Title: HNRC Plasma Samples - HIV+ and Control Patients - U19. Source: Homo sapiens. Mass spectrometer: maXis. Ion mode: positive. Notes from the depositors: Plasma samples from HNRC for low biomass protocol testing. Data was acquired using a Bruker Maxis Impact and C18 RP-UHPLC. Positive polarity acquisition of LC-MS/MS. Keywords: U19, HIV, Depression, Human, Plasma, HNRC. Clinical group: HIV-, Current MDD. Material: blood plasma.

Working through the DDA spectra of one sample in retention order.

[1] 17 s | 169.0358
69.008	6
70.039	9
80.023	3
96.019	43	C3H2N3O+
98.034	18	C3H4N3O+
124.014	14	C4H2N3O2+
126.030	52	C4H4N3O2+
141.040	100	C4H5N4O2+
151.027	10
152.009	74
153.014	6
169.036	63	C5H5N4O3+ (precursor)
-> Neutral formula C5H4N4O3 ([M+H]+); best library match Uric acid, SMILES O=c1[nH]c(=O)c2[nH]c(=O)[nH]c2[nH]1.

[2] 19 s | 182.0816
77.038	5	C6H5+ phenyl
91.054	100	C7H7+ benzyl/tropylium
92.057	8
95.049	43	C6H7O+
103.054	4	C8H7+
107.049	17	C7H7O+ hydroxybenzyl
109.063	4
117.057	3
118.065	9	C8H8N+
119.049	63	C8H7O+
120.053	6
123.044	53	C7H7O2+
124.047	4
136.076	67	C8H10NO+ tyrosine immonium
137.079	5
147.044	7	C9H7O2+
-> Level 2: Tyrosine | C9H11NO3 | [M+H]+ | NC(Cc1ccc(O)cc1)C(=O)O. (Organic acids and derivatives > Carboxylic acids and derivatives)

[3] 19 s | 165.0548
65.038	11	C5H5+
67.051	6
77.039	17	C6H5+
84.959	21
91.055	63	C7H7+
95.049	100	C6H7O+
96.052	8
103.055	8	C8H7+
105.045	11
119.049	42	C8H7O+
120.054	9
123.044	36	C7H7O2+
140.015	5
148.044	8
-> The ion is C9H9O3+.

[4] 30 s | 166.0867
79.054	6	C6H7+
91.054	9	C7H7+ benzyl/tropylium
93.070	7	C7H9+
103.054	82	C8H7+
104.057	9
120.081	100	C8H10N+ phenylalanine immonium
121.084	10
-> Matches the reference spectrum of Phenylalanine. Formula C9H11NO2, ion [M+H]+, structure c1cccc(CC(N)C(=O)O)c1.

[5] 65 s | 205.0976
91.054	6	C7H7+
115.054	19	C9H7+
116.057	4
117.059	14
118.065	100	C8H8N+
119.068	9
130.065	19	C9H8N+ indolylmethyl (quinolinium)
132.081	26	C9H10N+
133.085	3
142.065	21	C10H8N+
143.073	41	C10H9N+•
144.080	39	C10H10N+
145.084	4
146.060	90	C9H8NO+
147.063	8
159.092	14	C10H11N2+ tryptophan immonium
170.060	18	C11H8NO+
188.071	10
-> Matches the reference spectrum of Tryptophan. Formula C11H12N2O2, ion [M+H]+, structure C(N)(Cc1c[nH]c2ccccc12)C(=O)O. Compound class: Indoles and derivatives.

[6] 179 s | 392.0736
95.081	3
148.090	4
149.020	4
198.039	3
226.031	45
227.031	7	C9H11N2OS2+
238.108	4
243.060	10
244.056	4
269.075	42	C15H13N2OS+
270.078	4
271.064	6
295.091	6
312.077	4
312.116	100	C17H18N3OS+
313.119	20
392.074	11	C17H18N3O4S2+ (precursor)
-> Ion C17H18N3O4S2+, likely [M+H]+ of C17H17N3O4S2; structure open. Likely class: Benzothiazepines.
Candidates for C17H17N3O4S2 [M+H]+, with the chance of each: O=S(=O)(O)Oc1ccc2c(c1)Sc1ccccc1C(N1CCNCC1)=N2 (in silico): 0.22; none of these: 0.78

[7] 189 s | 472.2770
127.085	5
155.082	100	C7H11N2O2+
156.088	7
173.130	7
185.164	9	C10H21N2O+
213.155	8
219.132	7
226.160	19
254.150	51	C12H20N3O3+
255.154	12
339.243	12	C20H29N5+•
372.195	5
-> Ion C21H38N5O7+, likely [M+H]+ of C21H37N5O7; structure open. Likely class: Polypeptides.
Candidates for C21H37N5O7 [M+H]+, with the chance of each: CCC(C)C(NC(=O)C(NC(=O)CNC(=O)C1CCCN1)C(C)C)C(=O)NC(CO)C(=O)O (in silico): 0.10; CC(C)CC(NC(=O)C(NC(=O)CNC(=O)C1CCCN1)C(C)C)C(=O)NC(CO)C(=O)O (in silico): 0.04; none of these: 0.86

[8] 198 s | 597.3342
167.093	9	C7H11N4O+
195.088	12	C8H11N4O2+
196.094	5
197.104	20	C8H13N4O2+
207.093	5
208.072	15	C9H10N3O3+
225.098	100	C9H13N4O3+
226.100	12
279.151	4
320.165	4	C21H22NO2+
336.166	5
338.184	32	C17H26N2O5+•
395.203	15	C17H27N6O5+
480.295	7
508.287	8	C23H38N7O6+
509.290	7
511.323	5	C24H43N6O6+
597.332	28	C26H45N8O8+ (precursor)
-> Ion C26H45N8O8+, likely [M+H]+ of C26H44N8O8; structure open. Likely class: Polypeptides.

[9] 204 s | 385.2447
70.065	25	C4H8N+
72.081	5	C4H10N+
86.096	12	C5H12N+
127.087	10	C6H11N2O+
129.098	11
155.081	100	C7H11N2O2+
157.096	8
232.174	6
254.150	12	C12H20N3O3+
285.093	7
288.190	5
-> Ion C18H33N4O5+, likely [M+H]+ of C18H32N4O5; structure open. Likely class: Polypeptides.
Candidates for C18H32N4O5 [M+H]+, with the chance of each: CC(C)CC(NC(=O)C(NC(=O)CNC(=O)C1CCCN1)C(C)C)C(=O)O (in silico): 0.10; CCC(C)C(NC(=O)C(NC(=O)CNC(=O)C1CCCN1)C(C)C)C(=O)O (in silico): 0.07; none of these: 0.83

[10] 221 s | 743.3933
155.080	12	C7H11N2O2+
187.145	21	C9H19N2O2+
190.082	9
215.139	40	C10H19N2O3+
216.142	6
270.112	3
287.136	100	C12H15N8O+
288.139	16
344.182	41
345.186	9
400.221	6
429.271	5
457.267	7
-> Ion C32H55N8O12+, likely [M+H]+ of C32H54N8O12; structure open. Likely class: Carboxylic acids and derivatives.

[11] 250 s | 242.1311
98.974	7
115.054	12	C9H7+
116.061	31	C9H8+•
117.062	6
132.079	6
151.029	17
153.031	6
168.057	100	C9H11ClN+
169.060	14
170.053	22
-> [M+H]+ of C13H20ClNO: threo-Dihydrobupropion, CC(NC(C)(C)C)C(O)c1cccc(Cl)c1. Likely class: Benzene and substituted derivatives.
Candidates for C13H20ClNO [M+H]+, with the chance of each: threo-Dihydrobupropion, CC(NC(C)(C)C)C(O)c1cccc(Cl)c1: 0.96; none of these: 0.04

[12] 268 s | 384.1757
158.116	6
210.039	11
211.042	4
221.106	17	C15H13N2+
222.115	8
247.123	8	C17H15N2+
253.080	100	C15H13N2S+
254.086	12
279.096	33
280.099	5
331.214	4
349.176	3
384.176	11	C21H26N3O2S+ (precursor)
-> [M+H]+, C21H25N3O2S, OCCOCCN1CCN(C2=Nc3ccccc3Sc3ccccc32)CC1, Quetiapine [level 2]. Class: Benzothiazepines.

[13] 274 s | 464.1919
137.061	17
175.074	3
203.070	98	C12H11O3+
204.077	8
241.005	3
288.160	100	C17H22NO3+
289.161	11
290.167	4
464.194	4	C23H30NO9+ (precursor)
-> Ion C23H30NO9+, likely [M+H]+ of C23H29NO9; structure open. Likely class: Organooxygen compounds.
Candidates for C23H29NO9 [M+H]+, with the chance of each: COc1cc(C=CC=CC(=O)N2CCCCC2)ccc1OC1OC(C(=O)O)C(O)C(O)C1O (in silico): 0.21; COc1ccc(C=CC=CC(=O)N2CCCCC2)cc1OC1OC(C(=O)O)C(O)C(O)C1O (in silico): 0.03; none of these: 0.76

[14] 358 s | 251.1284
93.033	5	C6H5O+
121.027	5
135.044	43	C8H7O2+
136.048	3
139.039	53	C7H7O3+
153.054	59	C8H9O3+
154.058	6
209.118	100	C12H17O3+
210.121	8
-> Ion C14H19O4+, likely [M+H]+ of C14H18O4; structure open.

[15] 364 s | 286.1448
115.054	22	C9H7+
117.069	3	C9H9+
135.045	30	C8H7O2+
143.049	19	C10H7O+
151.099	5
159.046	5
171.044	21	C11H7O2+
172.048	3
173.060	8	C11H9O2+
201.055	100	C12H9O3+
202.058	9
286.144	12	C17H20NO3+ (precursor)
-> [M+H]+ of Piperine (C17H19NO3); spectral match. O=C(C=CC=Cc1ccc2c(c1)OCO2)N1CCCCC1

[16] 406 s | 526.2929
91.053	10
93.069	9	C7H9+
105.069	10	C8H9+
107.086	9	C8H11+
119.087	10
121.100	10	C9H13+
145.103	9
171.116	9	C13H15+
195.002	10
354.272	9
361.277	14	C26H35N+•
383.258	8	C25H35O3+
385.273	66	C25H37O3+
386.277	22
401.270	9	C25H37O4+
463.223	26	C25H36O6P+
481.233	100	C25H38O7P+
482.236	25
-> LPE 22:6, C27H44NO7P, [M+H]+; lysophosphatidylethanolamine by its class-specific fragments.

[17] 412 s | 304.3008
91.053	100	C7H7+
92.057	7
93.059	3
212.237	77	C14H30N+
213.242	10
304.300	62	C21H38N+ (precursor)
-> Benzododecinium, CCCCCCCCCCCC[N+](C)(C)Cc1ccccc1 or a close isomer (C21H38N, [M]+). Likely class: Benzene and substituted derivatives.
Candidates for C21H38N [M]+, with the chance of each: Benzododecinium, CCCCCCCCCCCC[N+](C)(C)Cc1ccccc1: 0.95; none of these: 0.05

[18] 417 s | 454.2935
85.101	4
95.083	3
98.984	4
155.011	5
239.238	4
282.279	15	C18H36NO+
313.274	100	C19H37O3+
314.278	23
315.283	4
-> Level 3: LPE 16:0 | C21H44NO7P | [M+H]+.

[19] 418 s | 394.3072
90.055	15	C3H8NO2+
114.064	5
132.077	100	C4H10N3O2+
133.079	7
379.318	3
394.308	12	C22H40N3O3+ (precursor)
-> Ion C22H40N3O3+, likely [M+H]+ of C22H39N3O3; structure open.

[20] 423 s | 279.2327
67.054	40	C5H7+
79.053	13
81.069	93	C6H9+
91.054	11	C7H7+
93.070	22	C7H9+
95.085	100	C7H11+
96.090	13
105.070	11	C8H9+
107.085	17	C8H11+
109.101	36	C8H13+
119.084	8
121.101	15	C9H13+
123.117	8	C9H15+
131.085	14	C10H11+
135.116	14	C10H15+
145.101	9	C11H13+
149.132	8	C11H17+
173.131	10
-> The ion is C18H31O2+. Likely class: Fatty Acyls.

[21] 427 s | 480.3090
95.085	7	C7H11+
109.103	3
111.116	3
149.132	3
155.010	6	C3H8O5P+
173.019	4
308.294	19	C20H38NO+
309.301	4
339.291	100
340.294	26
341.292	3
-> [M+H]+ of LPE 18:1, C23H46NO7P (rule-based lipid annotation). Double-bond position and branching are not determined.

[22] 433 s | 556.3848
86.097	17	C5H12N+
125.047	70	C6H7NO2+•
194.117	72	C11H16NO2+
210.111	15	C11H16NO3+
212.130	33
222.113	19
230.139	24	C11H20NO4+
240.124	100	C12H18NO4+
241.128	21
258.135	65
276.145	36
474.354	18
492.369	97	C29H50NO5+
493.376	19	C29H51NO5+•
520.364	89	C30H50NO6+
521.367	38
538.374	59	C30H52NO7+
539.381	22	C30H53NO7+•
-> Ion C30H54NO8+, likely [M+H]+ of C30H53NO8; structure open.

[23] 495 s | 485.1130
107.085	6	C8H11+
135.119	8
137.135	6
225.061	7	C9H9F3N2Na+
227.041	10
485.113	100	C23H21F3N2NaO3S+ (precursor)
-> The ion is C23H21F3N2NaO3S+. This ion alone may not settle the call.

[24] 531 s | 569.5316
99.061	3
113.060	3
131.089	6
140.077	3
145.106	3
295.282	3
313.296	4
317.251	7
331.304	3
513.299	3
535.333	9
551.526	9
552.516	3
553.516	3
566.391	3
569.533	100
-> Unassigned.

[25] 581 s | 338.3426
81.070	34	C6H9+
83.085	80	C6H11+
93.070	37	C7H9+
95.085	58	C7H11+
97.064	47	C6H9O+
97.100	86	C7H13+
100.075	50	C5H10NO+
107.086	44	C8H11+
109.101	47	C8H13+
111.080	46	C7H11O+
114.091	52	C6H12NO+
121.101	59	C9H13+
125.096	36	C8H13O+
135.117	100	C10H15+
149.133	55	C11H17+
163.148	36	C12H19+
303.305	49	C22H39+
338.343	63	C22H44NO+ (precursor)
-> The ion is C22H44NO+. Likely class: Fatty Acyls.

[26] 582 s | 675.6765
97.100	5	C7H13+
111.117	5	C8H15+
114.092	4	C6H12NO+
125.133	4
128.107	4
135.117	5	C10H15+
142.124	4
149.133	5	C11H17+
163.148	4
184.171	4
198.184	4
226.217	4	C14H28NO+
303.306	16
304.309	4
321.316	29
322.320	6
338.343	100	C22H44NO+
339.345	22
-> The ion is C44H87N2O2+. Likely class: Fatty Acyls.

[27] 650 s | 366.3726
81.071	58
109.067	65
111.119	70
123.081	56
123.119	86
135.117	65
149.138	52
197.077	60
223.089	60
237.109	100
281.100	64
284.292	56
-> No annotation.

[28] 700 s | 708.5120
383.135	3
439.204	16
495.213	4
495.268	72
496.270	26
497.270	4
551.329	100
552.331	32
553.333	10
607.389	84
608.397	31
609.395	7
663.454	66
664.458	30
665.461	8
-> No confident match or formula.

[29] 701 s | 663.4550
327.077	3	C18H16O4P+
383.138	8
384.146	3
439.207	38
440.207	11
495.266	100	C30H40O4P+
496.271	32
497.270	6
551.329	84	C34H48O4P+
552.336	29	C34H49O4P+•
553.333	4
607.390	40	C38H56O4P+
608.390	19
609.406	3
663.454	10	C42H64O4P+ (precursor)
-> Level 2: Tris(2,4-di-tert-butylphenyl)phosphate | C42H63O4P | [M+H]+ | c1(C(C)(C)C)ccc(OP(=O)(Oc2ccc(C(C)(C)C)cc2C(C)(C)C)Oc2ccc(C(C)(C)C)cc2C(C)(C)C)c(C(C)(C)C)c1. Class: Organic acids and derivatives / Organic phosphoric acids and derivatives. Co-elutes with 28, which gives this ion as a fragment: possibly formed in the source.

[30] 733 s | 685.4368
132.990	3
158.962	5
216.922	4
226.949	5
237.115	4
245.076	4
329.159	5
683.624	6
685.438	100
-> No annotation.

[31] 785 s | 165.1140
83.061	18	C4H7N2+
121.088	3
124.087	100	C6H10N3+
148.087	13	C8H10N3+
149.120	4
-> The ion is C8H13N4+.
